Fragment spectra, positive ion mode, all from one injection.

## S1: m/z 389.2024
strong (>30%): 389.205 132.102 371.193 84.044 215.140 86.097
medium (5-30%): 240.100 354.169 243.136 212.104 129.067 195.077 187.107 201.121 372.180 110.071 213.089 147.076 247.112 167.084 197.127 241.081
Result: C16H29N4O7+; most likely C16H28N4O7 as [M+H]+. No structure assigned. (p = 0.98). RT 110 s.
Peak assignments: m/z 389.205 precursor; m/z 371.193 C16H27N4O6+; m/z 354.169 C16H24N3O6+; m/z 241.081 C10H13N2O5+; m/z 240.100 C15H14NO2+; m/z 215.140 C10H19N2O3+; m/z 201.121 C9H17N2O3+; m/z 197.127 C10H17N2O2+; m/z 195.077 C9H11N2O3+; m/z 187.107 C8H15N2O3+; m/z 167.084 C13H11+; m/z 147.076 C5H11N2O3+; m/z 132.102 C6H14NO2+; m/z 129.067 C5H9N2O2+; m/z 110.071 C5H8N3+; m/z 86.097 C5H12N+; m/z 84.044 C4H6NO+

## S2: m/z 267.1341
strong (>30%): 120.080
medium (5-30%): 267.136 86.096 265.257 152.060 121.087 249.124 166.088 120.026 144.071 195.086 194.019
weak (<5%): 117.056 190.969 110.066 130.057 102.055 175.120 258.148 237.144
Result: C13H19N2O4+; most likely C13H18N2O4 as [M+H]+. No structure assigned. Class: Carboxylic acids and derivatives. (p = 0.91). RT 80 s.
Peak assignments: m/z 267.136 precursor; m/z 249.124 C13H17N2O3+; m/z 121.087 C5H13O3+; m/z 120.080 C8H10N+; m/z 117.056 C5H9O3+; m/z 102.055 C4H8NO2+; m/z 86.096 C5H12N+

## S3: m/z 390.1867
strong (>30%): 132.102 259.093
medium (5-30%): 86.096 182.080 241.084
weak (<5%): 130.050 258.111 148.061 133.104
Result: C16H28N3O8+; most likely C16H27N3O8 as [M+H]+. No structure assigned. (p = 0.98). RT 29 s.
Peak assignments: m/z 259.093 C10H15N2O6+; m/z 182.080 C9H12NO3+; m/z 148.061 C5H10NO4+; m/z 132.102 C6H14NO2+; m/z 130.050 C5H8NO3+; m/z 86.096 C5H12N+

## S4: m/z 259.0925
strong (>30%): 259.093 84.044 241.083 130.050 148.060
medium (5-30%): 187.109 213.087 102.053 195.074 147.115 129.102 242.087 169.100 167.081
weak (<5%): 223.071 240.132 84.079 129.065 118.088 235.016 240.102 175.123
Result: Composition C10H15N2O6+; not identified further. Class: Carboxylic acids and derivatives. (p = 1.00). RT 22 s.
Peak assignments: m/z 259.093 precursor; m/z 241.083 C10H13N2O5+; m/z 223.071 C10H11N2O4+; m/z 213.087 C9H13N2O4+; m/z 187.109 C8H15N2O3+; m/z 167.081 C8H11N2O2+; m/z 148.060 C5H10NO4+; m/z 130.050 C5H8NO3+; m/z 129.102 C6H13N2O+; m/z 129.065 C5H9N2O2+; m/z 118.088 C5H12NO2+; m/z 102.053 C4H8NO2+; m/z 84.044 C4H6NO+

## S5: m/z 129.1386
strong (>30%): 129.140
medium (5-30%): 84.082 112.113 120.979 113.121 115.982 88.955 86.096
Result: C7H17N2+; most likely C7H16N2 as [M+H]+. No structure assigned. (p = 0.96). RT 58 s.
Peak assignments: m/z 129.140 precursor; m/z 112.113 C7H14N+; m/z 86.096 C5H12N+; m/z 84.082 C5H10N+
Chance of each structure for C7H16N2 [M+H]+: 2-N,2-N,3-trimethylbut-3-ene-1,2-diamine, C=C(C)C(CN)N(C)C, p=0.16; 1-Methylpyrrolidine-2-ethylamine, CN1CCCC1CCN, p=0.07; N,N-Dimethyl-N-(4-piperidinyl)amine, CN(C)C1CCNCC1, p=0.05; something else, p=0.72

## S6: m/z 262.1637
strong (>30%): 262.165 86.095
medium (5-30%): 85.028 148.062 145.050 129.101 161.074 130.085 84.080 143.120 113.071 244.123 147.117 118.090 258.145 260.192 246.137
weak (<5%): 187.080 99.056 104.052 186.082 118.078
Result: Level 3: CAR 5:0;O | C12H23NO5 | [M+H]+. RT 52 s.
Peak assignments: m/z 262.165 precursor; m/z 148.062 C5H10NO4+; m/z 147.117 C11H15+; m/z 145.050 C6H9O4+; m/z 130.085 C6H12NO2+; m/z 86.095 C5H12N+; m/z 85.028 C4H5O2+; m/z 84.080 C5H10N+

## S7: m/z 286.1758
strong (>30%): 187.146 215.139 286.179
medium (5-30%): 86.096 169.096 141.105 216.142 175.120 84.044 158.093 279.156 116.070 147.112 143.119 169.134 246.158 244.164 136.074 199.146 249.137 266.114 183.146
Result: Composition C13H24N3O4+; not identified further. (p = 0.93). RT 100 s.
Peak assignments: m/z 286.179 precursor; m/z 244.164 C11H22N3O3+; m/z 215.139 C10H19N2O3+; m/z 199.146 C10H19N2O2+; m/z 187.146 C9H19N2O2+; m/z 169.134 C9H17N2O+; m/z 169.096 C8H13N2O2+; m/z 158.093 C6H12N3O2+; m/z 147.112 C6H15N2O2+; m/z 143.119 C7H15N2O+; m/z 136.074 C8H10NO+; m/z 116.070 C5H10NO2+; m/z 86.096 C5H12N+; m/z 84.044 C4H6NO+

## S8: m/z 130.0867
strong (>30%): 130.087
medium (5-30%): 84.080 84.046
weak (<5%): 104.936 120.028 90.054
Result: C6H12NO2+; most likely C6H11NO2 as [M+H]+. No structure assigned. Class: Carboxylic acids and derivatives. (p = 0.98). RT 16 s.
Peak assignments: m/z 130.087 precursor; m/z 90.054 C3H8NO2+; m/z 84.080 C5H10N+; m/z 84.046 C4H6NO+
Chance of each structure for C6H11NO2 [M+H]+: cycloleucine, NC1(C(=O)O)CCCC1, p=0.40; 2-(prop-1-en-2-ylamino)propanoic acid, C=C(C)NC(C)C(=O)O, p=0.04; Pipecolic acid, O=C(O)C1CCCCN1, p=0.03; something else, p=0.53

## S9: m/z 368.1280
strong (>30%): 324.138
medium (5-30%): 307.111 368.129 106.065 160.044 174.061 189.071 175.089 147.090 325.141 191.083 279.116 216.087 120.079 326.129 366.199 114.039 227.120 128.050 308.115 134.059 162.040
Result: C16H22N3O5S+; most likely C16H21N3O5S as [M+H]+. No structure assigned. Class: Carboxylic acids and derivatives. (p = 0.96). RT 105 s.
Peak assignments: m/z 368.129 precursor; m/z 324.138 C15H22N3O3S+; m/z 307.111 C15H19N2O3S+; m/z 279.116 C14H19N2O2S+; m/z 227.120 C11H19N2OS+; m/z 216.087 C9H14NO5+; m/z 175.089 C7H15N2OS+; m/z 162.040 C5H8NO5+; m/z 160.044 C6H10NO2S+; m/z 147.090 C9H11N2+; m/z 134.059 C8H8NO+; m/z 128.050 C9H6N+; m/z 120.079 C8H10N+; m/z 114.039 C5H8NS+; m/z 106.065 C7H8N+
Chance of each structure for C16H21N3O5S [M+H]+: CC1(C)SC(C(NC(=O)C(N)c2ccccc2)C(=O)O)NC1C(=O)O, p=0.51; something else, p=0.49

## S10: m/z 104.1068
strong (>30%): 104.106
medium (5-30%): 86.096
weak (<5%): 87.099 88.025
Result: Composition C5H14NO+; not identified further. (p = 1.00). RT 20 s.
Peak assignments: m/z 104.106 precursor; m/z 86.096 C5H12N+

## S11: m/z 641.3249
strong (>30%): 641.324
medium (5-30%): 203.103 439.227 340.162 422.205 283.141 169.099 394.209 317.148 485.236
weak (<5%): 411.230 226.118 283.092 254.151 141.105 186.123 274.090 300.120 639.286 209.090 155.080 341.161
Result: C27H45N8O10+; most likely C27H44N8O10 as [M+H]+. No structure assigned. (p = 0.91). RT 111 s.
Peak assignments: m/z 641.324 precursor; m/z 226.118 C10H16N3O3+; m/z 186.123 C8H16N3O2+

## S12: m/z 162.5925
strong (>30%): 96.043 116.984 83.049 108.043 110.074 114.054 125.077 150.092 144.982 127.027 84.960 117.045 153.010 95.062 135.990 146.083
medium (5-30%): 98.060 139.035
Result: No confident match or formula. RT 58 s.

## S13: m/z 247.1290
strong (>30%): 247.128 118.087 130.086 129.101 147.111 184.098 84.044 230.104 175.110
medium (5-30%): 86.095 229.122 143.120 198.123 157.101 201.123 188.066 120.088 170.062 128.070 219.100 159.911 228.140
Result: C10H19N2O5+; most likely C10H18N2O5 as [M+H]+. No structure assigned. Class: Carboxylic acids and derivatives. (p = 0.81). RT 69 s.
Peak assignments: m/z 247.128 precursor; m/z 230.104 C10H16NO5+; m/z 219.100 C8H15N2O5+; m/z 201.123 C9H17N2O3+; m/z 184.098 C9H14NO3+; m/z 147.111 C6H15N2O2+; m/z 130.086 C6H12NO2+; m/z 129.101 C6H13N2O+; m/z 128.070 C6H10NO2+; m/z 118.087 C5H12NO2+; m/z 86.095 C5H12N+; m/z 84.044 C4H6NO+
Chance of each structure for C10H18N2O5 [M+H]+: gamma-glutamylvaline, CC(C)C(NC(=O)CCC(N)C(=O)O)C(=O)O, p=0.21; 2-amino-5-[[(1S)-1-carboxybutyl]amino]-5-oxopentanoic acid, CCCC(NC(=O)CCC(N)C(=O)O)C(=O)O, p=0.12; something else, p=0.67

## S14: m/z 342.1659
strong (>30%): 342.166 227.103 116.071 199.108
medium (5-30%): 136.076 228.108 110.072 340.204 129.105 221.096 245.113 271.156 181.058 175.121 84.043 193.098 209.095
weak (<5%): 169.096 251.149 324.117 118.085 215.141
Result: C15H24N3O6+; most likely C15H23N3O6 as [M+H]+. No structure assigned. (p = 0.92). RT 96 s.
Peak assignments: m/z 342.166 precursor; m/z 271.156 C14H23O5+; m/z 245.113 C10H17N2O5+; m/z 227.103 C10H15N2O4+; m/z 199.108 C9H15N2O3+; m/z 193.098 C10H13N2O2+; m/z 169.096 C8H13N2O2+; m/z 136.076 C8H10NO+; m/z 118.085 C5H12NO2+; m/z 116.071 C5H10NO2+; m/z 110.072 C5H8N3+; m/z 84.043 C4H6NO+
Chance of each structure for C15H23N3O6 [M+H]+: Pro-Glu-Pro, O=C(O)CCC(NC(=O)C1CCCN1)C(=O)N1CCCC1C(=O)O, p=0.24; something else, p=0.76

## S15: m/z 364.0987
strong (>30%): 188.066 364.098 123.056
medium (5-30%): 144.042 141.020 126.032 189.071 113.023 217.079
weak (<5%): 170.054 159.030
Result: C12H18N3O10+; most likely C12H17N3O10 as [M+H]+. No structure assigned. Class: Organooxygen compounds. (p = 0.95). RT 75 s.
Peak assignments: m/z 364.098 precursor; m/z 188.066 C6H10N3O4+; m/z 159.030 C6H7O5+; m/z 123.056 C6H7N2O+; m/z 113.023 C5H5O3+
Chance of each structure for C12H17N3O10 [M+H]+: O=C(O)C1OC(OCCn2c([N+](=O)[O-])cnc2CO)C(O)C(O)C1O, p=0.24; O=C(O)C1OC(OCc2ncc([N+](=O)[O-])n2CCO)C(O)C(O)C1O (in silico), p=0.04; something else, p=0.72

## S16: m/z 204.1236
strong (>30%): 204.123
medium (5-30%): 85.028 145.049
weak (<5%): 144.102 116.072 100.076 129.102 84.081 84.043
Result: Composition C9H18NO4+; not identified further. Class: Carboxylic acids and derivatives. (p = 1.00). RT 20 s.
Peak assignments: m/z 204.123 precursor; m/z 145.049 C6H9O4+; m/z 144.102 C7H14NO2+; m/z 116.072 C5H10NO2+; m/z 100.076 C5H10NO+; m/z 85.028 C4H5O2+; m/z 84.081 C5H10N+; m/z 84.043 C4H6NO+

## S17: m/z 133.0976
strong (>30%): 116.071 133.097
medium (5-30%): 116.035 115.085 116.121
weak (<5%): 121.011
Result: C5H13N2O2+; most likely C5H12N2O2 as [M+H]+. No structure assigned. (p = 0.96). RT 16 s.
Peak assignments: m/z 133.097 precursor; m/z 116.071 C5H10NO2+; m/z 115.085 C5H11N2O+
Chance of each structure for C5H12N2O2 [M+H]+: Ornithine, NCCCC(N)C(=O)O, p=0.49; something else, p=0.51

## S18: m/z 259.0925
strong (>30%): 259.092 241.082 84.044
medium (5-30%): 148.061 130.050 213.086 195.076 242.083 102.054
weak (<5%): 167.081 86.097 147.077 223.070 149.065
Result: Composition C10H15N2O6+; not identified further. Class: Carboxylic acids and derivatives. (p = 1.00). RT 44 s.
Peak assignments: m/z 259.092 precursor; m/z 241.082 C10H13N2O5+; m/z 223.070 C10H11N2O4+; m/z 213.086 C9H13N2O4+; m/z 195.076 C9H11N2O3+; m/z 167.081 C8H11N2O2+; m/z 148.061 C5H10NO4+; m/z 147.077 C5H11N2O3+; m/z 130.050 C5H8NO3+; m/z 102.054 C4H8NO2+; m/z 86.097 C5H12N+; m/z 84.044 C4H6NO+

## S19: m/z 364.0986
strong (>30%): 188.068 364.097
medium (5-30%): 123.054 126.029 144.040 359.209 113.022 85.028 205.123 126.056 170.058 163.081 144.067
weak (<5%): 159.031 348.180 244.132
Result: C12H18N3O10+; most likely C12H17N3O10 as [M+H]+. No structure assigned. Class: Organooxygen compounds. (p = 0.91). RT 48 s.
Peak assignments: m/z 364.097 precursor; m/z 170.058 C11H8NO+; m/z 144.067 C6H10NO3+; m/z 144.040 C4H6N3O3+; m/z 126.056 C6H8NO2+; m/z 126.029 C4H4N3O2+; m/z 123.054 C6H7N2O+; m/z 85.028 C4H5O2+
Chance of each structure for C12H17N3O10 [M+H]+: O=C(O)C1OC(OCCn2c([N+](=O)[O-])cnc2CO)C(O)C(O)C1O, p=0.24; O=C(O)C1OC(OCc2ncc([N+](=O)[O-])n2CCO)C(O)C(O)C1O (in silico), p=0.04; something else, p=0.72

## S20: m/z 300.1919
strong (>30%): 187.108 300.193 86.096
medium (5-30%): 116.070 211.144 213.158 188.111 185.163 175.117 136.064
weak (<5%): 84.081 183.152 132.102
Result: C14H26N3O4+; most likely C14H25N3O4 as [M+H]+. No structure assigned. (p = 0.94). RT 111 s.
Peak assignments: m/z 300.193 precursor; m/z 213.158 C11H21N2O2+; m/z 211.144 C11H19N2O2+; m/z 187.108 C8H15N2O3+; m/z 185.163 C10H21N2O+; m/z 132.102 C6H14NO2+; m/z 116.070 C5H10NO2+; m/z 86.096 C5H12N+; m/z 84.081 C5H10N+
Chance of each structure for C14H25N3O4 [M+H]+: Ile-Pro-Ala, CCC(C)C(N)C(=O)N1CCCC1C(=O)NC(C)C(=O)O, p=0.14; Leu-Pro-Ala, CC(C)CC(N)C(=O)N1CCCC1C(=O)NC(C)C(=O)O, p=0.10; something else, p=0.76

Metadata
Organism: Mus musculus
Acquired on: maXis
Preparation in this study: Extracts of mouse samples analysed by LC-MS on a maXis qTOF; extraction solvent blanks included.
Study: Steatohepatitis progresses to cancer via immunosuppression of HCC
